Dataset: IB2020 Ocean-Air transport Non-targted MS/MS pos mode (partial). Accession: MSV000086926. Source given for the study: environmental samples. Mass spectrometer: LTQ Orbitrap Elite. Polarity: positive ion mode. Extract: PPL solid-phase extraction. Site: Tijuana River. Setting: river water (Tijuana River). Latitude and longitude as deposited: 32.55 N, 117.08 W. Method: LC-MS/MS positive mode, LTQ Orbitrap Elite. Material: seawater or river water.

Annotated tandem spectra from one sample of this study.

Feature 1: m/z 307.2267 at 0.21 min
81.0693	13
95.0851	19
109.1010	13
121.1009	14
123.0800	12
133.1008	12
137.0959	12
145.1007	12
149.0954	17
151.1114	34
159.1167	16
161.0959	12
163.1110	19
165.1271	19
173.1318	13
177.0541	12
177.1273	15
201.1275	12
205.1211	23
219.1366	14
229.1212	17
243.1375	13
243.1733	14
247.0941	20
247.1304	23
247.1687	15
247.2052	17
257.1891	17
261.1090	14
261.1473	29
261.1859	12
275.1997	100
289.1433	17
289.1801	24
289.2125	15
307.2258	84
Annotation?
Ion formula C19H31O3+; adduct and structure open.
Peak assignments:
307.2258: precursor
275.1997: C18H27O2+ (CH4O lost)
257.1891: C18H25O+ (CH6O2 lost)
247.2052: C17H27O+ (C2H4O2 lost)
247.1687: C16H23O2+ (C3H8O lost)
243.1733: C17H23O+ (C2H8O2 lost)
219.1366: C14H19O2+ (C5H12O lost)
205.1211: C13H17O2+
177.1273: C12H17O+
173.1318: C13H17+
165.1271: C11H17O+
163.1110: C11H15O+
161.0959: C11H13O+
159.1167: C12H15+
151.1114: C10H15O+
149.0954: C10H13O+
145.1007: C11H13+
137.0959: C9H13O+
133.1008: C10H13+
123.0800: C8H11O+
121.1009: C9H13+
109.1010: C8H13+
95.0851: C7H11+
81.0693: C6H9+
Ranked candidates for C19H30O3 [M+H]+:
CCC=CCC1=C(CCCCCCCC(=O)OC)CCC1=O (in silico): 0.11
CCCC=CC1=C(CCCCCCCC(=O)OC)C(=O)CC1: 0.06
CCC=CC=COC=CC=CCCCCCCCC(=O)OC: 0.03
none of these: 0.80

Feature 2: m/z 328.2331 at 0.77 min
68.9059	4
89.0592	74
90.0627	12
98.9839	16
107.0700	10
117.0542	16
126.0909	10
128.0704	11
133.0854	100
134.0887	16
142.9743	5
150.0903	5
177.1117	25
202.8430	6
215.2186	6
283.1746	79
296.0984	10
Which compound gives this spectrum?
Ion C14H34NO7+, likely [M+NH4]+ of C14H30O7; structure open. Class: Organooxygen compounds.
Peak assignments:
283.1746: C12H27O7+ (C2H7N lost)
177.1117: C8H17O4+
150.0903: C9H12NO+
133.0854: C6H13O3+
117.0542: C5H9O3+
107.0700: C4H11O3+
89.0592: C4H9O2+
Ranked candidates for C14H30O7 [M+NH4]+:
CCOCCOCCOCCOCCOCCOCCO: 0.29
CCC(O)COCCOCCOCCOCCOCCO: 0.03
none of these: 0.68

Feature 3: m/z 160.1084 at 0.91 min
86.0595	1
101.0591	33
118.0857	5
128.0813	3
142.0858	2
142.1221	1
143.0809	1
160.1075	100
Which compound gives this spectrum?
Ion C6H14N3O2+, likely [M+H]+ of C6H13N3O2; structure open. Class: Carboxylic acids and derivatives.
Peak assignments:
160.1075: precursor
143.0809: C6H11N2O2+ (NH3 lost)
128.0813: C5H10N3O+ (CH4O lost)
118.0857: C5H12NO2+ (CH2N2 lost)
101.0591: C5H9O2+ (CH5N3 lost)
86.0595: C4H8NO+ (C2H6N2O lost)
Ranked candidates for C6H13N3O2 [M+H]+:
Guanidinobutyric acid methyl ester, COC(=O)CCCNC(=N)N: 0.37
delta-guanidinovaleric acid, N=C(N)NCCCCC(=O)O: 0.07
none of these: 0.56

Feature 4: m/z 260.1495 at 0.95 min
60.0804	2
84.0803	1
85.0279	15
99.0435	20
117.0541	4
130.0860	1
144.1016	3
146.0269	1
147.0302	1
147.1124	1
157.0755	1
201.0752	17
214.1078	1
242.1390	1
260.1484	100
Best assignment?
Lipid: CAR 5:1;O (C12H21NO5, [M+H]+).
Peak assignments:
260.1484: precursor
201.0752: C9H13O5+ (C3H9N lost)
144.1016: C7H14NO2+
117.0541: C5H9O3+
99.0435: C5H7O2+
85.0279: C4H5O2+
60.0804: C3H10N+

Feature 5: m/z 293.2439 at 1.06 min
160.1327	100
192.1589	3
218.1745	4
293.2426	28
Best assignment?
[M+H]+ of C14H32N2O4: Edetol, CC(O)CN(CCN(CC(C)O)CC(C)O)CC(C)O, or an isomer much like it.
Peak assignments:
293.2426: precursor
218.1745: C11H24NO3+ (C3H9NO lost)
160.1327: C8H18NO2+
Ranked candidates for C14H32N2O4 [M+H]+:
Edetol, CC(O)CN(CCN(CC(C)O)CC(C)O)CC(C)O: 0.47
none of these: 0.53

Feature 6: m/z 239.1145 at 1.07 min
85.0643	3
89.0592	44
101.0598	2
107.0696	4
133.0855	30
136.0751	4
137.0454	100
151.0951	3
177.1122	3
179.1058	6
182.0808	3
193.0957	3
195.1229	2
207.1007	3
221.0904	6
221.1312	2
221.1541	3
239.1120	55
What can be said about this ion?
Ion C10H15N4O3+, likely [M+H]+ of C10H14N4O3; structure open.
Peak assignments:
239.1120: precursor
137.0454: C5H5N4O+
136.0751: C8H10NO+
133.0855: C6H13O3+
89.0592: C4H9O2+
Ranked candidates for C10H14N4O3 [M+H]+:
9-[4-hydroxy-3-(hydroxymethyl)butyl]-1H-purin-6-one, O=c1[nH]cnc2c1ncn2CCC(CO)CO: 0.21
9-[(2R)-4-hydroxy-2-(hydroxymethyl)butyl]-1H-purin-6-one, O=c1[nH]cnc2c1ncn2CC(CO)CCO: 0.04
none of these: 0.75

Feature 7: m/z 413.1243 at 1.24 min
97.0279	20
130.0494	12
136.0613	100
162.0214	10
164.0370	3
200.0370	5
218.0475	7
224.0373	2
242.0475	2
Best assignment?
Ion C15H21N6O6S+, likely [M+H]+ of C15H20N6O6S; structure open.
Peak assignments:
218.0475: C8H12NO4S+
200.0370: C8H10NO3S+
162.0214: C5H8NO3S+
136.0613: C5H6N5+
130.0494: C5H8NO3+
97.0279: C5H5O2+
Ranked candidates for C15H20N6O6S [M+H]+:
CC(=O)NC(CSCC1OC(n2cnc3c(N)ncnc32)C(O)C1O)C(=O)O (in silico): 0.22
none of these: 0.78

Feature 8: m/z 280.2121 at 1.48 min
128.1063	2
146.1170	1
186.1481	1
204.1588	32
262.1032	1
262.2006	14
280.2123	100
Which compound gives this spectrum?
Ion C13H30NO5+, likely [M+H]+ of C13H29NO5; structure open.
Peak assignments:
280.2123: precursor
262.2006: C13H28NO4+ (H2O lost)
204.1588: C10H22NO3+ (C3H8O2 lost)
186.1481: C10H20NO2+ (C3H10O3 lost)
146.1170: C7H16NO2+
128.1063: C7H14NO+

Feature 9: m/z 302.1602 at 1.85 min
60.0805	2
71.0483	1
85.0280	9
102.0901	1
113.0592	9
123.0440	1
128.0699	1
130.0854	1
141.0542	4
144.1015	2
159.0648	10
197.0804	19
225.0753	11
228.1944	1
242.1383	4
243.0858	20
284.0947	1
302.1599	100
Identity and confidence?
Fragments are those of a acylcarnitine. Mass fits CAR 7:2;O2, C14H23NO6, as [M+H]+.
Peak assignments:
302.1599: precursor
243.0858: C11H15O6+ (C3H9N lost)
242.1383: C12H20NO4+ (C2H4O2 lost)
225.0753: C11H13O5+ (C3H11NO lost)
197.0804: C10H13O4+
159.0648: C7H11O4+
144.1015: C7H14NO2+
141.0542: C7H9O3+
123.0440: C7H7O2+
113.0592: C6H9O2+
85.0280: C4H5O2+
60.0805: C3H10N+

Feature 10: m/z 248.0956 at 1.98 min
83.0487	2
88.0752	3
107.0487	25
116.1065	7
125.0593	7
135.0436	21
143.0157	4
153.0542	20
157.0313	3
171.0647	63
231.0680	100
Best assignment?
Best ion formula, uncertain: C10H18NO4S+.
Peak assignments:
231.0680: C10H15O4S+ (NH3 lost)
171.0647: C8H11O4+ (C2H7NS lost)
153.0542: C8H9O3+ (C2H9NOS lost)
135.0436: C8H7O2+
125.0593: C7H9O2+
107.0487: C7H7O+

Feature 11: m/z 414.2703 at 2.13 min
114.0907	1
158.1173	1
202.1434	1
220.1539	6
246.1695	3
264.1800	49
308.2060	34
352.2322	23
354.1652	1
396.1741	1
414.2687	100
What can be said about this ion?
Ion C18H40NO9+, likely [M+H]+ of C18H39NO9; structure open.
Peak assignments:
414.2687: precursor
352.2322: C16H34NO7+ (C2H6O2 lost)
308.2060: C14H30NO6+
264.1800: C12H26NO5+
220.1539: C10H22NO4+

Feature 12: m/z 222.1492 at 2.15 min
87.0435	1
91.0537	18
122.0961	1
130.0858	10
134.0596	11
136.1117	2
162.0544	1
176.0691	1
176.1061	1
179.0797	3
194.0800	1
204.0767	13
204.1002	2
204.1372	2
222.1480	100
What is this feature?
Ion formula C13H20NO2+; adduct and structure open.
Peak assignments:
222.1480: precursor
204.1372: C13H18NO+ (H2O lost)
136.1117: C9H14N+ (C4H6O2 lost)
134.0596: C8H8NO+ (C5H12O lost)
130.0858: C6H12NO2+ (C7H8 lost)
122.0961: C8H12N+
91.0537: C7H7+
87.0435: C4H7O2+

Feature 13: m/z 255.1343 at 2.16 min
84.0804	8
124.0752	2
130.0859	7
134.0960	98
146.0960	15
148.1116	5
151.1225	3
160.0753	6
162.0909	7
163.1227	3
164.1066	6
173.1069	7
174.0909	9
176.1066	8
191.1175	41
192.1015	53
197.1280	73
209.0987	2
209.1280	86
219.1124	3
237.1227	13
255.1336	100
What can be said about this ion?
Ion C12H19N2O4+, likely [M+H]+ of C12H18N2O4; structure open.
Peak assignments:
255.1336: precursor
237.1227: C12H17N2O3+ (H2O lost)
209.1280: C11H17N2O2+ (CH2O2 lost)
197.1280: C10H17N2O2+ (C2H2O2 lost)
192.1015: C11H14NO2+ (CH5NO2 lost)
191.1175: C11H15N2O+ (CH2O2 + H2O lost)
176.1066: C11H14NO+ (CH5NO3 lost)
174.0909: C11H12NO+ (CH7NO3 lost)
173.1069: C11H13N2+ (CH6O4 lost)
164.1066: C10H14NO+ (C2H5NO3 lost)
162.0909: C10H12NO+ (C2H7NO3 lost)
160.0753: C10H10NO+ (C2H9NO3 lost)
148.1116: C10H14N+
146.0960: C10H12N+
134.0960: C9H12N+
130.0859: C6H12NO2+
84.0804: C5H10N+
Ranked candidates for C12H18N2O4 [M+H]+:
pyrraline, NC(CCCCn1c(C=O)ccc1CO)C(=O)O: 0.09
NC(CCCCn1cccc1C(=O)CO)C(=O)O (in silico): 0.05
none of these: 0.86

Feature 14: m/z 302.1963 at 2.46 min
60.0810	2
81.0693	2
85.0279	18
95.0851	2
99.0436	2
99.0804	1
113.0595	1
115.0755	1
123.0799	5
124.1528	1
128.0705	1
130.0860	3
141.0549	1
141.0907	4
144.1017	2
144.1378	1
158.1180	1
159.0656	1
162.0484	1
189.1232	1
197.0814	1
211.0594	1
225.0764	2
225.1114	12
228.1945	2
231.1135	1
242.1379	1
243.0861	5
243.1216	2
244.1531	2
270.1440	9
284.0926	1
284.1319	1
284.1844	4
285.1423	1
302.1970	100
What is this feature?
Fragments are those of a acylcarnitine. Mass fits CAR 8:1;O, C15H27NO5, as [M+H]+. The places of the oxygens and of any double bond are not determined.
Peak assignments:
302.1970: precursor
284.1844: C15H26NO4+ (H2O lost)
244.1531: C12H22NO4+ (C3H6O lost)
243.1216: C12H19O5+ (C3H9N lost)
242.1379: C12H20NO4+ (C3H8O lost)
228.1945: C13H26NO2+ (C2H2O3 lost)
225.1114: C12H17O4+ (C3H11NO lost)
159.0656: C7H11O4+
144.1378: C8H18NO+
144.1017: C7H14NO2+
141.0907: C8H13O2+
141.0549: C7H9O3+
130.0860: C6H12NO2+
128.0705: C6H10NO2+
123.0799: C8H11O+
115.0755: C6H11O2+
113.0595: C6H9O2+
99.0804: C6H11O+
99.0436: C5H7O2+
95.0851: C7H11+
85.0279: C4H5O2+
81.0693: C6H9+
60.0810: C3H10N+

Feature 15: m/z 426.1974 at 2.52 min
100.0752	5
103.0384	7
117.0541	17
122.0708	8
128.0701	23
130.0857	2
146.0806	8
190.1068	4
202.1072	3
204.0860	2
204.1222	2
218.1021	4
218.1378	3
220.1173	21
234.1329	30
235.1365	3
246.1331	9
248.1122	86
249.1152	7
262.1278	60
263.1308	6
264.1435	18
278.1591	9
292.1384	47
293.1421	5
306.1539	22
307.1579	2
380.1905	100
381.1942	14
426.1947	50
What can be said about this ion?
Ion formula C17H32NO11+; adduct and structure open.
Peak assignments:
426.1947: precursor
380.1905: C16H30NO9+ (CH2O2 lost)
306.1539: C13H24NO7+
292.1384: C12H22NO7+
278.1591: C12H24NO6+
264.1435: C11H22NO6+
262.1278: C11H20NO6+
248.1122: C10H18NO6+
246.1331: C11H20NO5+
234.1329: C10H20NO5+
220.1173: C9H18NO5+
146.0806: C6H12NO3+
128.0701: C6H10NO2+
117.0541: C5H9O3+
103.0384: C4H7O3+
100.0752: C5H10NO+

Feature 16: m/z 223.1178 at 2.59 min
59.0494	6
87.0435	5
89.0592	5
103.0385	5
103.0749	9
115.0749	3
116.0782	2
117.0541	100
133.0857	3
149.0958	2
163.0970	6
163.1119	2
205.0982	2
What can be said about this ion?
Ion C9H19O6+, likely [M+H]+ of C9H18O6; structure open. Class: Carboxylic acids and derivatives.
Peak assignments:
117.0541: C5H9O3+
103.0749: C5H11O2+
103.0385: C4H7O3+
89.0592: C4H9O2+
87.0435: C4H7O2+
59.0494: C3H7O+
Ranked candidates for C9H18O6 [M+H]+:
methyl 2-[2-[2-(2-hydroxyethoxy)ethoxy]ethoxy]acetate, COC(=O)COCCOCCOCCO: 0.22
2-[2-(2-hydroxyethoxy)ethoxy]ethyl 2-methoxyacetate, COCC(=O)OCCOCCOCCO: 0.12
none of these: 0.66

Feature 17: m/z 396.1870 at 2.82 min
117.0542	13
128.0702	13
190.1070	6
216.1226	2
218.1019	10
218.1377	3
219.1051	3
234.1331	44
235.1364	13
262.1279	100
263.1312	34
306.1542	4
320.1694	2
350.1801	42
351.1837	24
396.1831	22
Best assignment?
Ion C16H30NO10+, likely [M+H]+ of C16H29NO10; structure open.
Peak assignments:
396.1831: precursor
350.1801: C15H28NO8+ (CH2O2 lost)
306.1542: C13H24NO7+ (C3H6O3 lost)
262.1279: C11H20NO6+
234.1331: C10H20NO5+
218.1019: C9H16NO5+
190.1070: C8H16NO4+
128.0702: C6H10NO2+
117.0542: C5H9O3+

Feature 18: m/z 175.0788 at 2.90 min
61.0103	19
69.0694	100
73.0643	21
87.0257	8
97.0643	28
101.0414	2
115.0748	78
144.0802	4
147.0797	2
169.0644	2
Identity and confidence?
Ion formula C8H15O2S+; adduct and structure open.
Peak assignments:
115.0748: C6H11O2+ (C2H4S lost)
97.0643: C6H9O+ (C2H6OS lost)
87.0257: C4H7S+ (C4H8O2 lost)
73.0643: C4H9O+
69.0694: C5H9+
61.0103: C2H5S+
